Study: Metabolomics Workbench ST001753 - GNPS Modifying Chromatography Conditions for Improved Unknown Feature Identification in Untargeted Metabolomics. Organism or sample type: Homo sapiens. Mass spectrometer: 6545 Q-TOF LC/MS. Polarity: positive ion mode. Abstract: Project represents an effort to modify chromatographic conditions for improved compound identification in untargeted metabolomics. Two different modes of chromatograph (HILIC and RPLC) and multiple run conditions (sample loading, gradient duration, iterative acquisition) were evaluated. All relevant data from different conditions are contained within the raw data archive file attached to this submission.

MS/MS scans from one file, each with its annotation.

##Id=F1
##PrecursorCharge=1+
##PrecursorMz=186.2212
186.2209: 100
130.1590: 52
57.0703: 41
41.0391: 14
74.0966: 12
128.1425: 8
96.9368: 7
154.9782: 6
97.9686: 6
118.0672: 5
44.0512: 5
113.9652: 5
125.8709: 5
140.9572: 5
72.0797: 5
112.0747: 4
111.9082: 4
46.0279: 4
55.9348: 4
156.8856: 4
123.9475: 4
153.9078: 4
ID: Composition C12H28N+; not identified further. Class: Organonitrogen compounds.
Peak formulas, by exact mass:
41.0391 C3H5+
57.0703 C4H9+
72.0797 C4H10N+
74.0966 C4H12N+
128.1425 C8H18N+ loss of C4H10
130.1590 C8H20N+ loss of C4H8
186.2209 C12H28N+ (precursor)

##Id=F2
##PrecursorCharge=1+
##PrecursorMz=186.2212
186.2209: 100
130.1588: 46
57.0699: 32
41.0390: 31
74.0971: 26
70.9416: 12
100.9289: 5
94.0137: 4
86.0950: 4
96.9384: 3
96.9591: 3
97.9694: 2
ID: Composition C12H28N+; not identified further. Class: Organonitrogen compounds.
Peak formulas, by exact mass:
41.0390 C3H5+
57.0699 C4H9+
74.0971 C4H12N+
130.1588 C8H20N+ loss of C4H8
186.2209 C12H28N+ (precursor)

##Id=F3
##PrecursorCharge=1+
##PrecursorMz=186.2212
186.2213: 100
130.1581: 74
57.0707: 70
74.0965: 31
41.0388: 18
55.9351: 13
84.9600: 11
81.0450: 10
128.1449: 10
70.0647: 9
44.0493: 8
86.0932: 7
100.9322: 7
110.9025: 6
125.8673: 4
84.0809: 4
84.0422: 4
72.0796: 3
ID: Composition C12H28N+; not identified further. Class: Organonitrogen compounds.
Peak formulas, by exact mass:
41.0388 C3H5+
44.0493 C2H6N+
57.0707 C4H9+
72.0796 C4H10N+
74.0965 C4H12N+
130.1581 C8H20N+ loss of C4H8
186.2213 C12H28N+ (precursor)

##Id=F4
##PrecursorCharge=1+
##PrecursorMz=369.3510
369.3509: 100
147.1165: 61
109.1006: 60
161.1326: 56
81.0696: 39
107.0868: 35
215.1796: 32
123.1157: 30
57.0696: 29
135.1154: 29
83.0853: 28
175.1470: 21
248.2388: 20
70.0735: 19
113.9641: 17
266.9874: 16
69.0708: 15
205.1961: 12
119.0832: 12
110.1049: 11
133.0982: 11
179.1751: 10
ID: Composition C27H45+; not identified further.
Peak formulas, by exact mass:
57.0696 C4H9+
81.0696 C6H9+
83.0853 C6H11+
109.1006 C8H13+
123.1157 C9H15+
147.1165 C11H15+
161.1326 C12H17+
175.1470 C13H19+
215.1796 C16H23+
369.3509 C27H45+ (precursor)

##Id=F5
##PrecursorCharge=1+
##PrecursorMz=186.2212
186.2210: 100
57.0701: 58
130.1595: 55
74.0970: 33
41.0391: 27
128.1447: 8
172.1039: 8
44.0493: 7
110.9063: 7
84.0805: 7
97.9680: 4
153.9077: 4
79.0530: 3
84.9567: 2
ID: Composition C12H28N+; not identified further. Class: Organonitrogen compounds.
Peak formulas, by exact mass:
41.0391 C3H5+
44.0493 C2H6N+
57.0701 C4H9+
74.0970 C4H12N+
130.1595 C8H20N+ loss of C4H8
186.2210 C12H28N+ (precursor)

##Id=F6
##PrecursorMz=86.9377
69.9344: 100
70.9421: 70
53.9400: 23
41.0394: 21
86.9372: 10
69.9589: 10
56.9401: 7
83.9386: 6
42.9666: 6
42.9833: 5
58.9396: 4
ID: Unknown.

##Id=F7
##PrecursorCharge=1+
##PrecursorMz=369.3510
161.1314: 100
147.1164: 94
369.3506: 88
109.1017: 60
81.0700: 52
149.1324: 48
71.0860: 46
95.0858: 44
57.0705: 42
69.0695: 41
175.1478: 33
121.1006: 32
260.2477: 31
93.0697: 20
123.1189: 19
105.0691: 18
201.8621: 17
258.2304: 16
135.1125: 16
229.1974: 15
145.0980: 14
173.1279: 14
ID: Composition C27H45+; not identified further. Class: Steroids and steroid derivatives.
Peak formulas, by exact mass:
57.0705 C4H9+
69.0695 C5H9+
71.0860 C5H11+
81.0700 C6H9+
93.0697 C7H9+
95.0858 C7H11+
105.0691 C8H9+
109.1017 C8H13+
121.1006 C9H13+
147.1164 C11H15+
149.1324 C11H17+
161.1314 C12H17+
175.1478 C13H19+
260.2477 C19H32+•
369.3506 C27H45+ (precursor)

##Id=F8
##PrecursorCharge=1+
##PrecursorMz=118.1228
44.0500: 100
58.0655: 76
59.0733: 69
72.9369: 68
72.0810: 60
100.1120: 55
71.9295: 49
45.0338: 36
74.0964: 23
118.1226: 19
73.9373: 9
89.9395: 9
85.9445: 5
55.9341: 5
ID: Level 3: C6H15NO | [M+H]+ | N,N-Diethylethanolamine or isomer | CCN(CC)CCO. (Organic nitrogen compounds / Organonitrogen compounds).
Peak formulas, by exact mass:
44.0500 C2H6N+ loss of C4H10O
45.0338 C2H5O+ loss of C4H11N
58.0655 C3H8N+ loss of C3H8O
72.0810 C4H10N+ loss of C2H6O
74.0964 C4H12N+ loss of C2H4O
100.1120 C6H14N+ loss of H2O
118.1226 C6H16NO+ (precursor)

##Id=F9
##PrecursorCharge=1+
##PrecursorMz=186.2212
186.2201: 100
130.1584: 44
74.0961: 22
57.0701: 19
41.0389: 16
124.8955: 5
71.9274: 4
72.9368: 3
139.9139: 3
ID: Composition C12H28N+; not identified further. Class: Organonitrogen compounds.
Peak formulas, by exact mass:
41.0389 C3H5+
57.0701 C4H9+
74.0961 C4H12N+
130.1584 C8H20N+ loss of C4H8
186.2201 C12H28N+ (precursor)

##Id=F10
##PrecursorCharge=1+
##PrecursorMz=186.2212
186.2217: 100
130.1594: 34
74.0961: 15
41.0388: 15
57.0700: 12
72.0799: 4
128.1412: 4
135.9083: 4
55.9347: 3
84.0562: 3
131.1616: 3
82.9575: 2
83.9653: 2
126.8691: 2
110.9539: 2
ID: Composition C12H28N+; not identified further. Class: Organonitrogen compounds.
Peak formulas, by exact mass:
41.0388 C3H5+
57.0700 C4H9+
72.0799 C4H10N+
74.0961 C4H12N+
130.1594 C8H20N+ loss of C4H8
186.2217 C12H28N+ (precursor)

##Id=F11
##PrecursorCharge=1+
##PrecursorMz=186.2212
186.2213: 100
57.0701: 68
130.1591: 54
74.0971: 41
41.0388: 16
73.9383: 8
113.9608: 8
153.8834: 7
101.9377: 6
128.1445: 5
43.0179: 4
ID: Composition C12H28N+; not identified further. Class: Organonitrogen compounds.
Peak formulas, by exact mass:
41.0388 C3H5+
57.0701 C4H9+
74.0971 C4H12N+
130.1591 C8H20N+ loss of C4H8
186.2213 C12H28N+ (precursor)

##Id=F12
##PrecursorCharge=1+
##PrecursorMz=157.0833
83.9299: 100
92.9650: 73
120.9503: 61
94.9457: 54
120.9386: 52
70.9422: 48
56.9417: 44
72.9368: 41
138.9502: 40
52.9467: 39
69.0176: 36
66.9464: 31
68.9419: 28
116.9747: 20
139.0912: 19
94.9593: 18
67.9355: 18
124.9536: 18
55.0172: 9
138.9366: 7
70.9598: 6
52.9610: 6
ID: No annotation.

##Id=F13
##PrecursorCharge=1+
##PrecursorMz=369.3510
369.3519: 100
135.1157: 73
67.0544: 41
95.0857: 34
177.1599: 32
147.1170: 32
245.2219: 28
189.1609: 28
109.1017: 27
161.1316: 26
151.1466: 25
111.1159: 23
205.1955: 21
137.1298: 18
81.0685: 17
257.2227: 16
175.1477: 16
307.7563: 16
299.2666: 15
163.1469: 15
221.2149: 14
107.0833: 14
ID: Composition C27H45+; not identified further.
Peak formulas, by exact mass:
67.0544 C5H7+
95.0857 C7H11+
109.1017 C8H13+
111.1159 C8H15+
135.1157 C10H15+
147.1170 C11H15+
161.1316 C12H17+
163.1469 C12H19+
175.1477 C13H19+
205.1955 C15H25+
369.3519 C27H45+ (precursor)
Candidates, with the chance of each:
Cholesterol, CC(C)CCCC(C)C1CCC2C3CC=C4CC(O)CCC4(C)C3CCC12C as [M+H-H2O]+ 0.07
CC(C)CCCC(C)C1CCC2C3C(CCC12C)C1(C)CCC(O)CC12CC32 as [M+H-H2O]+ 0.07
C=CC(C(C)C)C(C)C1CCC2C3CC=C4CCCCC4(C)C3CCC12C as [M+H]+ 0.06
none of these 0.80

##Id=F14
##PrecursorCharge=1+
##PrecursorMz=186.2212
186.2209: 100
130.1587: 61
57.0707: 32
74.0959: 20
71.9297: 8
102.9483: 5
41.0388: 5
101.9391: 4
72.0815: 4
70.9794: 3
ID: Composition C12H28N+; not identified further. Class: Organonitrogen compounds.
Peak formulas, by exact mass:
41.0388 C3H5+
57.0707 C4H9+
72.0815 C4H10N+
74.0959 C4H12N+
130.1587 C8H20N+ loss of C4H8
186.2209 C12H28N+ (precursor)

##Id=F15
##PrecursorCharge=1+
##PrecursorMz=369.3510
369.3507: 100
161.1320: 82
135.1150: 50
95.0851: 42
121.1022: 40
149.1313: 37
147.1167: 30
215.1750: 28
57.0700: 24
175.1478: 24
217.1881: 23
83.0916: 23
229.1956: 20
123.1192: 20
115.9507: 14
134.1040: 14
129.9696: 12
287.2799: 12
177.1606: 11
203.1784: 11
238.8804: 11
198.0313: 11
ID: Composition C27H45+; not identified further. Class: Steroids and steroid derivatives.
Peak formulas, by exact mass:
57.0700 C4H9+
95.0851 C7H11+
147.1167 C11H15+
149.1313 C11H17+
161.1320 C12H17+
175.1478 C13H19+
203.1784 C15H23+
229.1956 C17H25+
369.3507 C27H45+ (precursor)
Candidates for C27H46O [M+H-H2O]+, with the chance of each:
Cholesterol, CC(C)CCCC(C)C1CCC2C3CC=C4CC(O)CCC4(C)C3CCC12C 0.10
CC(C)CCCC(C)C1C(O)CC2C3CC=C4CCCCC4(C)C3CCC21C 0.09
CC(C)CCCC(C)C1CCC2C3C(CCC12C)C1(C)CCC(O)CC12CC32 0.06
none of these 0.75

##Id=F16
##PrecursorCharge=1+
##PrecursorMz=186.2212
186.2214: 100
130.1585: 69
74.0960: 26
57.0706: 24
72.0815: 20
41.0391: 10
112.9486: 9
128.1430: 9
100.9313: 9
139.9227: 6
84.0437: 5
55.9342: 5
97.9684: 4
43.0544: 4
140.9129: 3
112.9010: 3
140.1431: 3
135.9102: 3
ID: Composition C12H28N+; not identified further. Class: Organonitrogen compounds.
Peak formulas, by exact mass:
41.0391 C3H5+
43.0544 C3H7+
57.0706 C4H9+
72.0815 C4H10N+
74.0960 C4H12N+
128.1430 C8H18N+ loss of C4H10
130.1585 C8H20N+ loss of C4H8
186.2214 C12H28N+ (precursor)

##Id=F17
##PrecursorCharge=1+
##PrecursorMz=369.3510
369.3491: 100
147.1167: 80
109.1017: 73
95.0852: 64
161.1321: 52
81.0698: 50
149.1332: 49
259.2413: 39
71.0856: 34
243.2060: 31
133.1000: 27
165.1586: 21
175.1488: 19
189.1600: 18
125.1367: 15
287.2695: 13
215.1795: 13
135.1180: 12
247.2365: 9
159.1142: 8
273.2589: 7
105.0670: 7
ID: Composition C27H45+; not identified further. Class: Steroids and steroid derivatives.
Peak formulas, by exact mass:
71.0856 C5H11+
81.0698 C6H9+
95.0852 C7H11+
109.1017 C8H13+
133.1000 C10H13+
147.1167 C11H15+
161.1321 C12H17+
175.1488 C13H19+
215.1795 C16H23+
259.2413 C19H31+
369.3491 C27H45+ (precursor)

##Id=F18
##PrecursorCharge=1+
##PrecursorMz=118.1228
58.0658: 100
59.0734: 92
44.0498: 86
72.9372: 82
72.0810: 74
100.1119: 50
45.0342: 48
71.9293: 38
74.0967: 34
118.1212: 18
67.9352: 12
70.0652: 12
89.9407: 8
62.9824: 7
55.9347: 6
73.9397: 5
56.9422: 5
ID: Tentative: N,N-Diethylethanolamine (C6H15NO, [M+H]+), CCN(CC)CCO, or a close isomer. Compound class: Organic nitrogen compounds > Organonitrogen compounds.
Peak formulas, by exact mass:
44.0498 C2H6N+ loss of C4H10O
45.0342 C2H5O+ loss of C4H11N
58.0658 C3H8N+ loss of C3H8O
70.0652 C4H8N+ loss of C2H8O
72.0810 C4H10N+ loss of C2H6O
74.0967 C4H12N+ loss of C2H4O
100.1119 C6H14N+ loss of H2O
118.1212 C6H16NO+ (precursor)

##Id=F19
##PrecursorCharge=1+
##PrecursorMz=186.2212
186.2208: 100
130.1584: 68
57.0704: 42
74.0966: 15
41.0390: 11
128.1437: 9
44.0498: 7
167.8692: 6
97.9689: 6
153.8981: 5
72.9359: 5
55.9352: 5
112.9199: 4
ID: Composition C12H28N+; not identified further. Class: Organonitrogen compounds.
Peak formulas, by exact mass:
41.0390 C3H5+
44.0498 C2H6N+
57.0704 C4H9+
74.0966 C4H12N+
128.1437 C8H18N+ loss of C4H10
130.1584 C8H20N+ loss of C4H8
186.2208 C12H28N+ (precursor)

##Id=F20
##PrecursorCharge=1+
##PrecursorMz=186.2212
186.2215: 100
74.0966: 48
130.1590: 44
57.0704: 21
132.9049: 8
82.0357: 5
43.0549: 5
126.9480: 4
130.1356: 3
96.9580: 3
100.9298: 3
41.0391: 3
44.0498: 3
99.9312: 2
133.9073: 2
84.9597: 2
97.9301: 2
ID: Composition C12H28N+; not identified further. Class: Organonitrogen compounds.
Peak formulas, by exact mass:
41.0391 C3H5+
43.0549 C3H7+
44.0498 C2H6N+
57.0704 C4H9+
74.0966 C4H12N+
130.1590 C8H20N+ loss of C4H8
186.2215 C12H28N+ (precursor)
